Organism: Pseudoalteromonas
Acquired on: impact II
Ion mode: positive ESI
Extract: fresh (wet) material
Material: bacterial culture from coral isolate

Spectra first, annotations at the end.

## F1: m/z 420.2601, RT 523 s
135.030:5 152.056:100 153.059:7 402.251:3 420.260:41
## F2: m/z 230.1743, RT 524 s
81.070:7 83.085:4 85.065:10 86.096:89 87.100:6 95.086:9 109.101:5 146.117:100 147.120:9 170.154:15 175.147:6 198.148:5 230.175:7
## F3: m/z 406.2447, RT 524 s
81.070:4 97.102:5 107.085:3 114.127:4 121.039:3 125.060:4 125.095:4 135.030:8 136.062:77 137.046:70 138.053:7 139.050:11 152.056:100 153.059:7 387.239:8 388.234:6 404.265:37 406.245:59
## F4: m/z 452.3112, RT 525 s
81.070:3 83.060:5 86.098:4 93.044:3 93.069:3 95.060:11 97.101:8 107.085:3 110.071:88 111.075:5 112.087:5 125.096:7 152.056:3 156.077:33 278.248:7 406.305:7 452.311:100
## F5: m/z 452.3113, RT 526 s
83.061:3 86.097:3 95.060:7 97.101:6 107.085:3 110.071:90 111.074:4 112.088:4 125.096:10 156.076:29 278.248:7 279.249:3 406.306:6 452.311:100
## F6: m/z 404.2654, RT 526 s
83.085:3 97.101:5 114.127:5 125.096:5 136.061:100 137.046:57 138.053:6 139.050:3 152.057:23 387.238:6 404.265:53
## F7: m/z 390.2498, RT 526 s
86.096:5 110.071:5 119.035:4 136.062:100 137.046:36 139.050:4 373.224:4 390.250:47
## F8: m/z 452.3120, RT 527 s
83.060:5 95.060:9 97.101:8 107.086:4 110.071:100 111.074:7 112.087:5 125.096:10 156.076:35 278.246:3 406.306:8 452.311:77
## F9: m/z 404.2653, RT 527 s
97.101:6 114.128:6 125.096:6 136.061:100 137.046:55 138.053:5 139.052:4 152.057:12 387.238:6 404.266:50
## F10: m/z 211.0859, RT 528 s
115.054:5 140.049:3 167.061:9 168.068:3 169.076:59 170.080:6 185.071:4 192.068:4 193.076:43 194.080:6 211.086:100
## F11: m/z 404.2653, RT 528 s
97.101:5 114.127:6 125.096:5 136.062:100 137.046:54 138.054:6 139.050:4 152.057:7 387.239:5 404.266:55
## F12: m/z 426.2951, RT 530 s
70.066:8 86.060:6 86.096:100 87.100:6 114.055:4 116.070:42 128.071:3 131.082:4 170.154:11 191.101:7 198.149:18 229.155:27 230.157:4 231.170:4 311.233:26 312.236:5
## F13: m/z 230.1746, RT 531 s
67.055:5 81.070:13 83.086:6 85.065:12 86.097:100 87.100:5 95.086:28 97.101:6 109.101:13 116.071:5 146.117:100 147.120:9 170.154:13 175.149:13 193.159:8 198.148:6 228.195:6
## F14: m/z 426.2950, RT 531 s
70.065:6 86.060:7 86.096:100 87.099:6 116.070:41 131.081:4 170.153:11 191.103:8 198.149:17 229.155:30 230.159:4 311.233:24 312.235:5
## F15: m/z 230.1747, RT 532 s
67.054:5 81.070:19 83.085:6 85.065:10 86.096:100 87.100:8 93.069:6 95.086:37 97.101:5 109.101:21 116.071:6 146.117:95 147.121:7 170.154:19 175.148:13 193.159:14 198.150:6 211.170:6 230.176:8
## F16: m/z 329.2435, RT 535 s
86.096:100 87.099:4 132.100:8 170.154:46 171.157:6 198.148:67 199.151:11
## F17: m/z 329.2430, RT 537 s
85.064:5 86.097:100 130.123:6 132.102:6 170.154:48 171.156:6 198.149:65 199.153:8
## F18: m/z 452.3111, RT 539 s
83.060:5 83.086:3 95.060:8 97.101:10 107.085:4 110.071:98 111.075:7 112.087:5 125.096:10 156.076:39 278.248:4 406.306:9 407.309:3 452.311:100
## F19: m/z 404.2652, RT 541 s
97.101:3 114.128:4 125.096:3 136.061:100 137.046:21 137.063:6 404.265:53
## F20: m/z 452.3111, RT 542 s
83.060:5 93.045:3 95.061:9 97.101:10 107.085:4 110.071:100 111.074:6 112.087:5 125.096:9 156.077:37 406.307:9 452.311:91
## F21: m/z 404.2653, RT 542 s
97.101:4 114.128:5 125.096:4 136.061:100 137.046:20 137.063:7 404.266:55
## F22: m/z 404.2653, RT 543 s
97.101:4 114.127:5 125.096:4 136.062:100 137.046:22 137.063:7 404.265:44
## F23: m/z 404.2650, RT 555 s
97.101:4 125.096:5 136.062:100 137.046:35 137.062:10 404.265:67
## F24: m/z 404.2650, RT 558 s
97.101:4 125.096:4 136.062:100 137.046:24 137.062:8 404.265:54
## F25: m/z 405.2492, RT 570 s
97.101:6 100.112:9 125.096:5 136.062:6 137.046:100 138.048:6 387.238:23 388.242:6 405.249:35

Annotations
F1 (420.2601): C21H34N5O4+; most likely C21H33N5O4 as [M+H]+. No structure assigned. Class: Imidazopyrimidines.
Fragment ions: 420.260 C21H34N5O4+ precursor; 152.056 C5H6N5O+; 135.030 C5H3N4O+
Chance of each structure for C21H33N5O4 [M+H]+: 0.23 O=C(O)CCCCCCCCCCCCCCC(=O)Nc1nc2[nH]cnc2c(=O)[nH]1 (in silico); 0.77 none of these
F2 (230.1743): C12H24NO3+; most likely C12H23NO3 as [M+H]+. No structure assigned.
Fragment ions: 230.175 C12H24NO3+ precursor; 198.148 C11H20NO2+ (CH4O lost); 170.154 C10H20NO+ (C2H4O2 lost); 146.117 C7H16NO2+ (C5H8O lost); 109.101 C8H13+ (C4H11NO3 lost); 95.086 C7H11+ (C5H13NO3 lost); 86.096 C5H12N+ (C7H12O3 lost); 85.065 C5H9O+ (C7H15NO2 lost); 81.070 C6H9+ (C6H15NO3 lost)
Chance of each structure for C12H23NO3 [M+H]+: 0.10 methyl 4-methyl-2-(pentanoylamino)pentanoate, CCCCC(=O)NC(CC(C)C)C(=O)OC; 0.90 none of these
F3 (406.2447): C20H32N5O4+; most likely C20H31N5O4 as [M+H]+. No structure assigned.
Fragment ions: 406.245 C20H32N5O4+ precursor; 388.234 C20H30N5O3+ (H2O lost); 152.056 C5H6N5O+; 137.046 C5H5N4O+; 136.062 C5H6N5+; 135.030 C5H3N4O+; 125.095 C8H13O+; 97.102 C7H13+
Chance of each structure for C20H31N5O4 [M+H]+: 0.22 O=C(O)CCCCCCCCCCCCCC(=O)Nc1nc2[nH]cnc2c(=O)[nH]1 (in silico); 0.78 none of these
F4 (452.3112): C24H42N3O5+; most likely C24H41N3O5 as [M+H]+. No structure assigned.
Fragment ions: 452.311 C24H42N3O5+ precursor; 406.305 C23H40N3O3+ (CH2O2 lost); 278.248 C18H32NO+ (C6H10N2O4 lost); 156.077 C6H10N3O2+; 125.096 C8H13O+; 112.087 C5H10N3+; 110.071 C5H8N3+; 97.101 C7H13+; 95.060 C5H7N2+; 83.060 C4H7N2+
Chance of each structure for C24H41N3O5 [M+H]+: 0.09 O=C(O)CCCCCCCCCCCCCCCCC(=O)NC(Cc1cnc[nH]1)C(=O)O (in silico); 0.05 O=C(CCCCCCCC1OC1CCCCCCCCO)NC(Cc1cnc[nH]1)C(=O)O (in silico); 0.86 none of these
F5 (452.3113): C24H42N3O5+; most likely C24H41N3O5 as [M+H]+. No structure assigned. Class: Carboxylic acids and derivatives.
Fragment ions: 452.311 C24H42N3O5+ precursor; 406.306 C23H40N3O3+ (CH2O2 lost); 278.248 C18H32NO+ (C6H10N2O4 lost); 156.076 C6H10N3O2+; 125.096 C8H13O+; 112.088 C5H10N3+; 110.071 C5H8N3+; 97.101 C7H13+; 95.060 C5H7N2+
Chance of each structure for C24H41N3O5 [M+H]+: 0.09 O=C(O)CCCCCCCCCCCCCCCCC(=O)NC(Cc1cnc[nH]1)C(=O)O (in silico); 0.05 O=C(CCCCCCCC1OC1CCCCCCCCO)NC(Cc1cnc[nH]1)C(=O)O (in silico); 0.86 none of these
F6 (404.2654): C21H34N5O3+; most likely C21H33N5O3 as [M+H]+. No structure assigned. Class: Imidazopyrimidines.
Fragment ions: 404.265 C21H34N5O3+ precursor; 387.238 C21H31N4O3+ (NH3 lost); 152.057 C5H6N5O+; 137.046 C5H5N4O+; 136.061 C5H6N5+; 125.096 C8H13O+; 114.127 C7H16N+; 97.101 C7H13+
Chance of each structure for C21H33N5O3 [M+H]+: 0.20 O=C(O)CCCCCCCCCCCCCCC(=O)Nc1ncnc2nc[nH]c12 (in silico); 0.80 none of these
F7 (390.2498): Best formula C20H31N5O3 as [M+H]+; not identified further.
Fragment ions: 390.250 C20H32N5O3+ precursor; 373.224 C20H29N4O3+ (NH3 lost); 137.046 C5H5N4O+; 136.062 C5H6N5+; 110.071 C5H8N3+; 86.096 C5H12N+
F8 (452.3120): C24H42N3O5+; most likely C24H41N3O5 as [M+H]+. No structure assigned. Class: Carboxylic acids and derivatives.
Fragment ions: 452.311 C24H42N3O5+ precursor; 406.306 C23H40N3O3+ (CH2O2 lost); 156.076 C6H10N3O2+; 125.096 C8H13O+; 112.087 C5H10N3+; 110.071 C5H8N3+; 107.086 C8H11+; 97.101 C7H13+; 95.060 C5H7N2+; 83.060 C4H7N2+
Chance of each structure for C24H41N3O5 [M+H]+: 0.09 O=C(O)CCCCCCCCCCCCCCCCC(=O)NC(Cc1cnc[nH]1)C(=O)O (in silico); 0.05 O=C(CCCCCCCC1OC1CCCCCCCCO)NC(Cc1cnc[nH]1)C(=O)O (in silico); 0.86 none of these
F9 (404.2653): C21H34N5O3+; most likely C21H33N5O3 as [M+H]+. No structure assigned. Class: Imidazopyrimidines.
Fragment ions: 404.266 C21H34N5O3+ precursor; 387.238 C21H31N4O3+ (NH3 lost); 152.057 C5H6N5O+; 137.046 C5H5N4O+; 136.061 C5H6N5+; 125.096 C8H13O+; 114.128 C7H16N+; 97.101 C7H13+
Chance of each structure for C21H33N5O3 [M+H]+: 0.20 O=C(O)CCCCCCCCCCCCCCC(=O)Nc1ncnc2nc[nH]c12 (in silico); 0.80 none of these
F10 (211.0859): 1-acetyl beta carboline, C13H10N2O, [M+H]+, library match (level 2). SMILES CC(=O)c1nccc2c1[nH]c1ccccc12.
Fragment ions: 211.086 C13H11N2O+ precursor; 193.076 C13H9N2+ (H2O lost); 185.071 C11H9N2O+ (C2H2 lost); 169.076 C11H9N2+ (C2H2O lost); 167.061 C11H7N2+ (C2H4O lost)
F11 (404.2653): C21H34N5O3+; most likely C21H33N5O3 as [M+H]+. No structure assigned. Class: Imidazopyrimidines.
Fragment ions: 404.266 C21H34N5O3+ precursor; 387.239 C21H31N4O3+ (NH3 lost); 152.057 C5H6N5O+; 137.046 C5H5N4O+; 136.062 C5H6N5+; 125.096 C8H13O+; 114.127 C7H16N+; 97.101 C7H13+
Chance of each structure for C21H33N5O3 [M+H]+: 0.20 O=C(O)CCCCCCCCCCCCCCC(=O)Nc1ncnc2nc[nH]c12 (in silico); 0.80 none of these
F12 (426.2951): C22H40N3O5+; most likely C22H39N3O5 as [M+H]+. No structure assigned.
Fragment ions: 311.233 C17H31N2O3+ (C5H9NO2 lost); 229.155 C11H21N2O3+ (C11H19NO2 lost); 198.149 C11H20NO2+; 170.154 C10H20NO+; 116.070 C5H10NO2+; 86.096 C5H12N+; 86.060 C4H8NO+; 70.066 C4H8N+
F13 (230.1746): C12H24NO3+; most likely C12H23NO3 as [M+H]+. No structure assigned. Class: Carboxylic acids and derivatives.
Fragment ions: 198.148 C11H20NO2+ (CH4O lost); 170.154 C10H20NO+ (C2H4O2 lost); 146.117 C7H16NO2+ (C5H8O lost); 116.071 C5H10NO2+ (C7H14O lost); 109.101 C8H13+ (C4H11NO3 lost); 97.101 C7H13+ (C5H11NO3 lost); 95.086 C7H11+ (C5H13NO3 lost); 86.097 C5H12N+ (C7H12O3 lost); 85.065 C5H9O+ (C7H15NO2 lost); 83.086 C6H11+ (C6H13NO3 lost); 81.070 C6H9+ (C6H15NO3 lost); 67.055 C5H7+ (C7H17NO3 lost)
F14 (426.2950): C22H40N3O5+; most likely C22H39N3O5 as [M+H]+. No structure assigned. Class: Carboxylic acids and derivatives.
Fragment ions: 311.233 C17H31N2O3+ (C5H9NO2 lost); 229.155 C11H21N2O3+ (C11H19NO2 lost); 198.149 C11H20NO2+; 191.103 C7H15N2O4+; 170.153 C10H20NO+; 116.070 C5H10NO2+; 86.096 C5H12N+; 86.060 C4H8NO+; 70.065 C4H8N+
F15 (230.1747): C12H24NO3+; most likely C12H23NO3 as [M+H]+. No structure assigned. Class: Carboxylic acids and derivatives.
Fragment ions: 230.176 C12H24NO3+ precursor; 198.150 C11H20NO2+ (CH4O lost); 170.154 C10H20NO+ (C2H4O2 lost); 146.117 C7H16NO2+ (C5H8O lost); 116.071 C5H10NO2+ (C7H14O lost); 109.101 C8H13+ (C4H11NO3 lost); 97.101 C7H13+ (C5H11NO3 lost); 95.086 C7H11+ (C5H13NO3 lost); 93.069 C7H9+ (C5H15NO3 lost); 86.096 C5H12N+ (C7H12O3 lost); 85.065 C5H9O+ (C7H15NO2 lost); 83.085 C6H11+ (C6H13NO3 lost); 81.070 C6H9+ (C6H15NO3 lost); 67.054 C5H7+ (C7H17NO3 lost)
F16 (329.2435): C17H33N2O4+; most likely C17H32N2O4 as [M+H]+. No structure assigned. Class: Carboxylic acids and derivatives.
Fragment ions: 198.148 C11H20NO2+ (C6H13NO2 lost); 170.154 C10H20NO+ (C7H13NO3 lost); 86.096 C5H12N+
F17 (329.2430): C17H33N2O4+; most likely C17H32N2O4 as [M+H]+. No structure assigned. Class: Carboxylic acids and derivatives.
Fragment ions: 198.149 C11H20NO2+ (C6H13NO2 lost); 170.154 C10H20NO+ (C7H13NO3 lost); 132.102 C6H14NO2+ (C11H19NO2 lost); 130.123 C7H16NO+ (C10H17NO3 lost); 86.097 C5H12N+; 85.064 C5H9O+
F18 (452.3111): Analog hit: FA 18:2 amide of histidine | [M+H]+ | delta +34.0055 | +H2O2. Formula C24H41N3O5, [M+H]+. Likely change: two hydroxyls across a double bond. The scaffold is a hypothesis.
Fragment ions: 452.311 C24H42N3O5+ precursor; 406.306 C23H40N3O3+ (CH2O2 lost); 156.076 C6H10N3O2+; 112.087 C5H10N3+; 110.071 C5H8N3+; 95.060 C5H7N2+; 83.060 C4H7N2+
F19 (404.2652): C21H34N5O3+; most likely C21H33N5O3 as [M+H]+. No structure assigned. Class: Imidazopyrimidines.
Fragment ions: 404.265 C21H34N5O3+ precursor; 137.046 C5H5N4O+; 136.061 C5H6N5+
Chance of each structure for C21H33N5O3 [M+H]+: 0.20 O=C(O)CCCCCCCCCCCCCCC(=O)Nc1ncnc2nc[nH]c12 (in silico); 0.80 none of these
F20 (452.3111): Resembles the [M+H]+ spectrum of FA 18:2 amide of histidine (m/z 418.3064); the precursor differs by +H2O2. Formula C24H41N3O5, [M+H]+. Probably two hydroxyls across a double bond; the site is not known. The formula is firmer than the structure.
Fragment ions: 452.311 C24H42N3O5+ precursor; 406.307 C23H40N3O3+ (CH2O2 lost); 156.077 C6H10N3O2+; 112.087 C5H10N3+; 110.071 C5H8N3+; 95.061 C5H7N2+; 93.045 C5H5N2+; 83.060 C4H7N2+
F21 (404.2653): C21H34N5O3+; most likely C21H33N5O3 as [M+H]+. No structure assigned.
Fragment ions: 404.266 C21H34N5O3+ precursor; 137.046 C5H5N4O+; 136.061 C5H6N5+; 114.128 C7H16N+
Chance of each structure for C21H33N5O3 [M+H]+: 0.20 O=C(O)CCCCCCCCCCCCCCC(=O)Nc1ncnc2nc[nH]c12 (in silico); 0.80 none of these
F22 (404.2653): C21H34N5O3+; most likely C21H33N5O3 as [M+H]+. No structure assigned. Class: Imidazopyrimidines.
Fragment ions: 404.265 C21H34N5O3+ precursor; 137.046 C5H5N4O+; 136.062 C5H6N5+; 114.127 C7H16N+
Chance of each structure for C21H33N5O3 [M+H]+: 0.20 O=C(O)CCCCCCCCCCCCCCC(=O)Nc1ncnc2nc[nH]c12 (in silico); 0.80 none of these
F23 (404.2650): C21H34N5O3+; most likely C21H33N5O3 as [M+H]+. No structure assigned. Class: Imidazopyrimidines.
Fragment ions: 404.265 C21H34N5O3+ precursor; 137.046 C5H5N4O+; 136.062 C5H6N5+; 125.096 C8H13O+; 97.101 C7H13+
Chance of each structure for C21H33N5O3 [M+H]+: 0.20 O=C(O)CCCCCCCCCCCCCCC(=O)Nc1ncnc2nc[nH]c12 (in silico); 0.80 none of these
F24 (404.2650): C21H34N5O3+; most likely C21H33N5O3 as [M+H]+. No structure assigned.
Fragment ions: 404.265 C21H34N5O3+ precursor; 137.046 C5H5N4O+; 136.062 C5H6N5+; 125.096 C8H13O+; 97.101 C7H13+
Chance of each structure for C21H33N5O3 [M+H]+: 0.20 O=C(O)CCCCCCCCCCCCCCC(=O)Nc1ncnc2nc[nH]c12 (in silico); 0.80 none of these
F25 (405.2492): C21H33N4O4+; most likely C21H32N4O4 as [M+H]+. No structure assigned.
Fragment ions: 405.249 C21H33N4O4+ precursor; 387.238 C21H31N4O3+ (H2O lost); 137.046 C5H5N4O+; 125.096 C8H13O+; 100.112 C6H14N+; 97.101 C7H13+
Chance of each structure for C21H32N4O4 [M+H]+: 0.07 O=C(O)CCCCCCCCCCCCCCC(=O)n1cnc2c(=O)[nH]cnc21 (in silico); 0.03 CCCCCCC(C(=O)CCCCCCCC(=O)O)n1cnc2c(=O)[nH]cnc21 (in silico); 0.90 none of these
